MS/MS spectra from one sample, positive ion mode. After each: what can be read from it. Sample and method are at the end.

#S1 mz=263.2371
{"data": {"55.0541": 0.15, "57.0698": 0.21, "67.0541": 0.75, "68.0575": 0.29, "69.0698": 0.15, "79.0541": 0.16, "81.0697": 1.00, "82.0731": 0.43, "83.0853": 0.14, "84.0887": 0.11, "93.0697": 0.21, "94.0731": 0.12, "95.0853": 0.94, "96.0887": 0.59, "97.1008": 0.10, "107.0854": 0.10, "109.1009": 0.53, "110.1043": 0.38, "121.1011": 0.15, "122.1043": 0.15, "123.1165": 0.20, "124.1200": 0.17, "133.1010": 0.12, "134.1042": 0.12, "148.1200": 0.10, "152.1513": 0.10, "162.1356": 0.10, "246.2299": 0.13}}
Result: Ion formula C18H31O+; adduct and structure open. It comes off at 1006 s.
Assigned peaks: 55.0541 C4H7+; 57.0698 C4H9+; 67.0541 C5H7+; 69.0698 C5H9+; 79.0541 C6H7+; 81.0697 C6H9+; 83.0853 C6H11+; 93.0697 C7H9+; 95.0853 C7H11+; 97.1008 C7H13+; 107.0854 C8H11+; 109.1009 C8H13+; 121.1011 C9H13+; 123.1165 C9H15+; 133.1010 C10H13+

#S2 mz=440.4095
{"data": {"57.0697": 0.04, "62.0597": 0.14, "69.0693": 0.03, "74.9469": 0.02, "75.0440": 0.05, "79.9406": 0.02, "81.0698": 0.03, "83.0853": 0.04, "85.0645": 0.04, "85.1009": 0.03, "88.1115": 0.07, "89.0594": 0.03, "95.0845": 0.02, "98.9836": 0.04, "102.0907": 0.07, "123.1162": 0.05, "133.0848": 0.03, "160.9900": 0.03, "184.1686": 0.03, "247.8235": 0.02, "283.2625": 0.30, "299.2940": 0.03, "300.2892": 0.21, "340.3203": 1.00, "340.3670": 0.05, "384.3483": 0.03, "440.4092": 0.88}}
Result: Likely formula C27H53NO3 ([M+H]+, ion C27H54NO3+). Likely class: Fatty Acyls. It comes off at 1006 s.
Possible structures for C27H53NO3 [M+H]+ (probability): CCCCCCCCCCCCCCCC(=O)OCCN1C(C)(C)CC(O)CC1(C)C (in silico) (0.20); not listed (0.80)
Assigned peaks: 57.0697 C4H9+; 62.0597 C2H8NO+; 75.0440 C3H7O2+; 83.0853 C6H11+; 88.1115 C5H14N+; 102.0907 C5H12NO+; 123.1162 C9H15+; 283.2625 C18H35O2+; 300.2892 C18H38NO2+; 340.3203 C21H42NO2+; 440.4092 C27H54NO3+ precursor

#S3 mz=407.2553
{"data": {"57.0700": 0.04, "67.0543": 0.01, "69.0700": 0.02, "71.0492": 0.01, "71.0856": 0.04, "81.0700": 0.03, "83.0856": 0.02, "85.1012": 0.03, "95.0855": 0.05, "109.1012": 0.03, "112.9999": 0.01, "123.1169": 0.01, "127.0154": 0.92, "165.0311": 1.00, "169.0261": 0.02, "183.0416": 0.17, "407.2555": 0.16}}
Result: Ion formula C20H40O6P+; adduct and structure open. Another ion of the same compound would help confirm this. It comes off at 1007 s.
Assigned peaks: 95.0855 C7H11+; 127.0154 C2H8O4P+; 165.0311 C5H10O4P+; 183.0416 C5H12O5P+; 407.2555 C20H40O6P+ precursor

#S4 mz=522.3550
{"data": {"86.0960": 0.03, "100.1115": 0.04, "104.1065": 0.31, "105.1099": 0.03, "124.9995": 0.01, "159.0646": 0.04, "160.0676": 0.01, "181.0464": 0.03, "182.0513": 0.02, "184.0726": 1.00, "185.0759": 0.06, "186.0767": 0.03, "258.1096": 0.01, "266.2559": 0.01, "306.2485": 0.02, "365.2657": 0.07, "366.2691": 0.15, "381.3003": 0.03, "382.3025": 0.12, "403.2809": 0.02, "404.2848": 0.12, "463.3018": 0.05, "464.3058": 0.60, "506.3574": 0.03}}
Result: Fragments are those of a lysophosphatidylcholine. Mass fits LPC 18:1, C26H52NO7P, as [M+H]+. It comes off at 1007 s.
Assigned peaks: 104.1065 C5H14NO+; 159.0646 C7H11O4+; 184.0726 C5H15NO4P+

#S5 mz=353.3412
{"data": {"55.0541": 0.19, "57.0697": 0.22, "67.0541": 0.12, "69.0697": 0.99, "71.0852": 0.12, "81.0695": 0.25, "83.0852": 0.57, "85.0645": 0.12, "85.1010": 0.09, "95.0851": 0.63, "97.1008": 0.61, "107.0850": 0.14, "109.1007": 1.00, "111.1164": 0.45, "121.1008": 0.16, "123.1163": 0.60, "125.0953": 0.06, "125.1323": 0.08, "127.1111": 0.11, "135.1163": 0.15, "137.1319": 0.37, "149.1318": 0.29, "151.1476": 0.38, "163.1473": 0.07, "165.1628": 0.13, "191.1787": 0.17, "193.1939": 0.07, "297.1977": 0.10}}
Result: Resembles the [M+H]+ spectrum of FA 22:1 (m/z 339.3258); the precursor differs by +CH2. Formula C23H44O2, [M+H]+. Most simply one more CH2 (methylated form or homolog), position undetermined. The formula is firmer than the structure. It comes off at 1007 s.
Assigned peaks: 55.0541 C4H7+; 57.0697 C4H9+; 67.0541 C5H7+; 69.0697 C5H9+; 71.0852 C5H11+; 81.0695 C6H9+; 83.0852 C6H11+; 85.0645 C5H9O+; 85.1010 C6H13+; 95.0851 C7H11+; 97.1008 C7H13+; 107.0850 C8H11+; 109.1007 C8H13+; 111.1164 C8H15+; 121.1008 C9H13+; 123.1163 C9H15+; 125.0953 C8H13O+; 125.1323 C9H17+; 127.1111 C8H15O+; 135.1163 C10H15+; 137.1319 C10H17+; 149.1318 C11H17+; 151.1476 C11H19+; 163.1473 C12H19+; 165.1628 C12H21+; 191.1787 C14H23+

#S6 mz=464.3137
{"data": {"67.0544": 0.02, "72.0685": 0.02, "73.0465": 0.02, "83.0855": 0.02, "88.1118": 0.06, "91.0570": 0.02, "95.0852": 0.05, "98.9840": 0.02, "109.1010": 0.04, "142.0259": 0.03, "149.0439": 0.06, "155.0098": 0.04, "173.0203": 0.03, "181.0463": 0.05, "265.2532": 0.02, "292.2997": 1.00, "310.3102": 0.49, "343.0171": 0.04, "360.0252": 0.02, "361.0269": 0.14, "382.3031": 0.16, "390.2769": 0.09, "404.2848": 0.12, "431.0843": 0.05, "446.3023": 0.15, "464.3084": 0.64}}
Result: Level 3: C23H46NO6P | [M+H]+ | LPE O-18:2 or isomer. It comes off at 1009 s.
Assigned peaks: 83.0855 C6H11+; 95.0852 C7H11+; 98.9840 H4O4P+; 109.1010 C8H13+; 142.0259 C2H9NO4P+; 155.0098 C3H8O5P+; 173.0203 C3H10O6P+; 292.2997 C20H38N+; 310.3102 C20H40NO+; 390.2769 C20H41NO4P+ loss of C3H6O2; 446.3023 C23H45NO5P+ loss of H2O; 464.3084 C23H47NO6P+ precursor

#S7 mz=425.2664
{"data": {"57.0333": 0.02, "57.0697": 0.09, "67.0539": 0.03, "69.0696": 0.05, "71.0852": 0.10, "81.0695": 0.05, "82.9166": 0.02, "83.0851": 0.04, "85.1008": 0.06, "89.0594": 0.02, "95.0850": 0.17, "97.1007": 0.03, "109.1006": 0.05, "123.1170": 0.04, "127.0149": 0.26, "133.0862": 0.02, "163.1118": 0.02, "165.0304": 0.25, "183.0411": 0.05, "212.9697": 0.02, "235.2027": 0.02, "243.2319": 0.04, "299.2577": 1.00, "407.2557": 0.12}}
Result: Likely formula C20H41O7P ([M+H]+, ion C20H42O7P+). It comes off at 1011 s.
Possible structures for C20H41O7P [M+H]+ (probability): CCCCCCCCCCCCCCC(=O)OCC(O)COP(=O)(OC)OC (in silico) (0.14); CCC(C)CCCCCCCCCCC(=O)OCC(O)COP(=O)(OC)OC (0.11); COP(=O)(OC)OCC(O)COC(=O)CCCCCCCCCCCC(C)C (0.05); not listed (0.70)
Assigned peaks: 57.0697 C4H9+; 69.0696 C5H9+; 71.0852 C5H11+; 81.0695 C6H9+; 83.0851 C6H11+; 85.1008 C6H13+; 95.0850 C7H11+; 109.1006 C8H13+; 127.0149 C2H8O4P+; 165.0304 C5H10O4P+; 183.0411 C5H12O5P+; 299.2577 C18H35O3+; 407.2557 C20H40O6P+ loss of H2O

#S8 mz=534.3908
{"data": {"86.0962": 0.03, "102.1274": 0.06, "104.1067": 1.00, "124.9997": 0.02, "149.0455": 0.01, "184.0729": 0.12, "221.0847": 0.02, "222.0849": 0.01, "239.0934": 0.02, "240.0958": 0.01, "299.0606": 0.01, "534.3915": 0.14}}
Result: Ion formula C28H57NO6P+; adduct and structure open. Likely class: Glycerophospholipids. It comes off at 1017 s.
Assigned peaks: 102.1274 C6H16N+; 104.1067 C5H14NO+; 184.0729 C5H15NO4P+; 534.3915 C28H57NO6P+ precursor

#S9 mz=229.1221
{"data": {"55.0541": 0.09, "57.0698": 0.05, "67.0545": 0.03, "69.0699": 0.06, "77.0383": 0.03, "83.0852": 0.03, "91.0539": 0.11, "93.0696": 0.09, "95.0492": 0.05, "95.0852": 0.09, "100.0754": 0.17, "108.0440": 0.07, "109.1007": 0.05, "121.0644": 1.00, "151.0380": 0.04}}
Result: Likely formula C15H16O2 ([M+H]+, ion C15H17O2+). It comes off at 1018 s.
Possible structures for C15H16O2 [M+H]+ (probability): COc1ccc(Cc2ccc(OC)cc2)cc1 (0.19); 4-[(4-hydroxy-3-methylphenyl)methyl]-2-methylphenol, Cc1cc(Cc2ccc(O)c(C)c2)ccc1O (0.11); not listed (0.70)
Assigned peaks: 55.0541 C4H7+; 57.0698 C4H9+; 69.0699 C5H9+; 91.0539 C7H7+; 93.0696 C7H9+; 95.0492 C6H7O+; 95.0852 C7H11+; 109.1007 C8H13+; 121.0644 C8H9O+

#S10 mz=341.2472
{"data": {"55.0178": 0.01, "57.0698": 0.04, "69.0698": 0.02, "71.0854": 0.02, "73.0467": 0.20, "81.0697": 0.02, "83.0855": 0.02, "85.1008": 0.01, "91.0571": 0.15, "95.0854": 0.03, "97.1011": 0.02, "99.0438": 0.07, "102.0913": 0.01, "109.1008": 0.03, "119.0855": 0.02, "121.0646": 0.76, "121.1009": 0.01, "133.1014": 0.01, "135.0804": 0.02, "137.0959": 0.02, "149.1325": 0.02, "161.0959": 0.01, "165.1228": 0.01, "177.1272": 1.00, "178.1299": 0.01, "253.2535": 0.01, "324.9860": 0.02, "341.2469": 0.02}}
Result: Likely formula C23H32O2 ([M+H]+, ion C23H33O2+). It comes off at 1019 s.
Possible structures for C23H32O2 [M+H]+ (probability): 2,2`-Methylenebis(6-tert-butyl-p-cresol), Cc1cc(Cc2cc(C)cc(C(C)(C)C)c2O)c(O)c(C(C)(C)C)c1 (0.38); Cc1cc(O)c(C(C)(C)C)cc1Cc1cc(C(C)(C)C)c(O)cc1C (0.16); Cc1cc(Cc2cc(C)c(O)c(C(C)(C)C)c2)cc(C(C)(C)C)c1O (0.08); Cc1ccc(O)c(C(C)(C)C)c1Cc1c(C)ccc(O)c1C(C)(C)C (0.06); Cc1cc(Cc2cc(C)c(O)cc2C(C)(C)C)c(C(C)(C)C)cc1O (0.06); not listed (0.26)
Assigned peaks: 99.0438 C5H7O2+; 121.0646 C8H9O+; 177.1272 C12H17O+; 341.2469 C23H33O2+ precursor

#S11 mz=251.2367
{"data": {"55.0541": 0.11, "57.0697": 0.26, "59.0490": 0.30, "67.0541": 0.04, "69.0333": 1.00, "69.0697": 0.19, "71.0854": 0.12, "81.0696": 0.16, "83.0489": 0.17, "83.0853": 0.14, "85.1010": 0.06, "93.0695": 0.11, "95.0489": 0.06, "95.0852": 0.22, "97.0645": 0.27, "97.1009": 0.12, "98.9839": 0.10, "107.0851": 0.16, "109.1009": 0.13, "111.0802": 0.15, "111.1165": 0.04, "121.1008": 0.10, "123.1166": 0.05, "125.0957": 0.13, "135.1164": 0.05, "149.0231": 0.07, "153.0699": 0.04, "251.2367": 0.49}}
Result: Ion formula C17H31O+; adduct and structure open. It comes off at 1019 s.
Assigned peaks: 55.0541 C4H7+; 57.0697 C4H9+; 59.0490 C3H7O+; 67.0541 C5H7+; 69.0333 C4H5O+; 69.0697 C5H9+; 71.0854 C5H11+; 81.0696 C6H9+; 83.0489 C5H7O+; 83.0853 C6H11+; 85.1010 C6H13+; 93.0695 C7H9+; 95.0489 C6H7O+; 95.0852 C7H11+; 97.0645 C6H9O+; 97.1009 C7H13+; 107.0851 C8H11+; 109.1009 C8H13+; 111.0802 C7H11O+; 111.1165 C8H15+; 121.1008 C9H13+; 123.1166 C9H15+; 125.0957 C8H13O+; 135.1164 C10H15+; 251.2367 C17H31O+ precursor

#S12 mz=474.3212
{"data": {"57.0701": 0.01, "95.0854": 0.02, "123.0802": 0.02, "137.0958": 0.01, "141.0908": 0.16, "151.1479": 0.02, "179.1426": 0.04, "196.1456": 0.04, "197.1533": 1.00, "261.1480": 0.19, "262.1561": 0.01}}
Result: Tentative composition C28H44NO5+. It comes off at 1022 s.
Assigned peaks: 141.0908 C8H13O2+; 197.1533 C12H21O2+; 261.1480 C16H21O3+

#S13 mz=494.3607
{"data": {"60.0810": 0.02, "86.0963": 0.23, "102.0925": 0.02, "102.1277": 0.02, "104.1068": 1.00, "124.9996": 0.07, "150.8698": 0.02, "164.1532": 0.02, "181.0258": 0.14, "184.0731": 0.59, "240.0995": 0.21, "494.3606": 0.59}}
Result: Likely formula C25H52NO6P ([M+H]+, ion C25H53NO6P+). It comes off at 1024 s.
Assigned peaks: 86.0963 C5H12N+; 104.1068 C5H14NO+; 124.9996 C2H6O4P+; 181.0258 C5H10O5P+; 184.0731 C5H15NO4P+; 240.0995 C8H19NO5P+; 494.3606 C25H53NO6P+ precursor

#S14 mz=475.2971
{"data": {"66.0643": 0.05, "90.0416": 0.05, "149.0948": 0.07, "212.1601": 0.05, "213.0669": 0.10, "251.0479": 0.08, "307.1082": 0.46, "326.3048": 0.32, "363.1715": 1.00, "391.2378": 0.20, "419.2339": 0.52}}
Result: Likely formula C28H43O4P ([M+H]+, ion C28H44O4P+). It comes off at 1027 s.
Possible structures for C28H43O4P [M+H]+ (probability): bis(2,4-ditert-butylphenyl) hydrogen phosphate, CC(C)(C)c1ccc(OP(=O)(O)Oc2ccc(C(C)(C)C)cc2C(C)(C)C)c(C(C)(C)C)c1 (0.34); not listed (0.66)
Assigned peaks: 149.0948 C10H13O+; 213.0669 C10H14O3P+; 307.1082 C16H20O4P+; 363.1715 C20H28O4P+; 391.2378 C23H36O3P+ loss of C5H8O; 419.2339 C24H36O4P+ loss of C4H8

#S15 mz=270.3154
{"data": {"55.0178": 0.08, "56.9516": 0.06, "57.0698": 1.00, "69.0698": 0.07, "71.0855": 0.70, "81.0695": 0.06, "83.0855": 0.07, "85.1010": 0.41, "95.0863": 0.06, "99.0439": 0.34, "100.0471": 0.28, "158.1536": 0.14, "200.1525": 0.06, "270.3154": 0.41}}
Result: Ion formula C18H40N+; adduct and structure open. It comes off at 1028 s.
Assigned peaks: 57.0698 C4H9+; 69.0698 C5H9+; 71.0855 C5H11+; 83.0855 C6H11+; 85.1010 C6H13+; 270.3154 C18H40N+ precursor

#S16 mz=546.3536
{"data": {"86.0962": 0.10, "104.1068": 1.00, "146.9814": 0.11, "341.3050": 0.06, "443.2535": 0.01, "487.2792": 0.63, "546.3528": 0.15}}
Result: [M+Na]+ of LPC 18:0, C26H54NO7P; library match, given at the level the spectrum supports. It comes off at 1030 s.
Assigned peaks: 86.0962 C5H12N+; 104.1068 C5H14NO+; 146.9814 C2H5NaO4P+; 341.3050 C21H41O3+; 443.2535 C21H41NaO6P+; 487.2792 C23H45NaO7P+ loss of C3H9N; 546.3528 C26H54NNaO7P+ precursor

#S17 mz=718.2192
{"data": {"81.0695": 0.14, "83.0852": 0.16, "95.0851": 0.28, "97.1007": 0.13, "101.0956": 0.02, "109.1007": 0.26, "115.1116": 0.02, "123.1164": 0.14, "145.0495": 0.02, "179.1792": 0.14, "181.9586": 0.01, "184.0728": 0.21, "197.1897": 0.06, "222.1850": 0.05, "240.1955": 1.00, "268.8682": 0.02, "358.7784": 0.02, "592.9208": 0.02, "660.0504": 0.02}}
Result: The ion is best explained as C30H40NO19+. It comes off at 1031 s.
Assigned peaks: 81.0695 C6H9+; 83.0852 C6H11+; 95.0851 C7H11+; 97.1007 C7H13+; 109.1007 C8H13+; 123.1164 C9H15+; 179.1792 C13H23+; 184.0728 C9H12O4+•; 197.1897 C13H25O+; 222.1850 C14H24NO+; 240.1955 C14H26NO2+

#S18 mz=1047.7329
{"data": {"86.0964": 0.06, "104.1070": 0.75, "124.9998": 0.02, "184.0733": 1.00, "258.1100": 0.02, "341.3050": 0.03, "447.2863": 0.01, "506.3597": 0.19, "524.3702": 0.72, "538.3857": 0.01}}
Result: Ion formula C52H109N2O14P2+; adduct and structure open. Likely class: Glycerophospholipids. It comes off at 1032 s.
Assigned peaks: 86.0964 C5H12N+; 104.1070 C5H14NO+; 184.0733 C5H15NO4P+

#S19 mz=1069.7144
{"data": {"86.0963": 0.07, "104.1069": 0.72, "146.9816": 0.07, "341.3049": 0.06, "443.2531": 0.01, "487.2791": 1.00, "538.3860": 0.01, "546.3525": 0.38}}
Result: Ion formula C52H108N2NaO14P2+; adduct and structure open. Likely class: Glycerophospholipids. It comes off at 1033 s.
Assigned peaks: 86.0963 C5H12N+; 104.1069 C5H14NO+; 146.9816 C2H5NaO4P+

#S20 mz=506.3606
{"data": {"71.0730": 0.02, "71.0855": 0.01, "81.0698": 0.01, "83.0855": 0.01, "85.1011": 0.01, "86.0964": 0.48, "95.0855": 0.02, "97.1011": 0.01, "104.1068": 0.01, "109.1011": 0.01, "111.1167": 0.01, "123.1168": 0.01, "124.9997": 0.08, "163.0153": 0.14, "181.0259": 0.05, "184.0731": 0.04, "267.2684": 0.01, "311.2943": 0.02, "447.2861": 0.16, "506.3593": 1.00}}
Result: Ion formula C26H53NO6P+; adduct and structure open. Likely class: Glycerophospholipids. It comes off at 1033 s.
Assigned peaks: 86.0964 C5H12N+; 124.9997 C2H6O4P+; 163.0153 C5H8O4P+; 181.0259 C5H10O5P+; 184.0731 C5H15NO4P+; 447.2861 C23H44O6P+ loss of C3H9N; 506.3593 C26H53NO6P+ precursor

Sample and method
Organism: Homo sapiens
Mass spectrometer: Orbitrap Eclipse
Material: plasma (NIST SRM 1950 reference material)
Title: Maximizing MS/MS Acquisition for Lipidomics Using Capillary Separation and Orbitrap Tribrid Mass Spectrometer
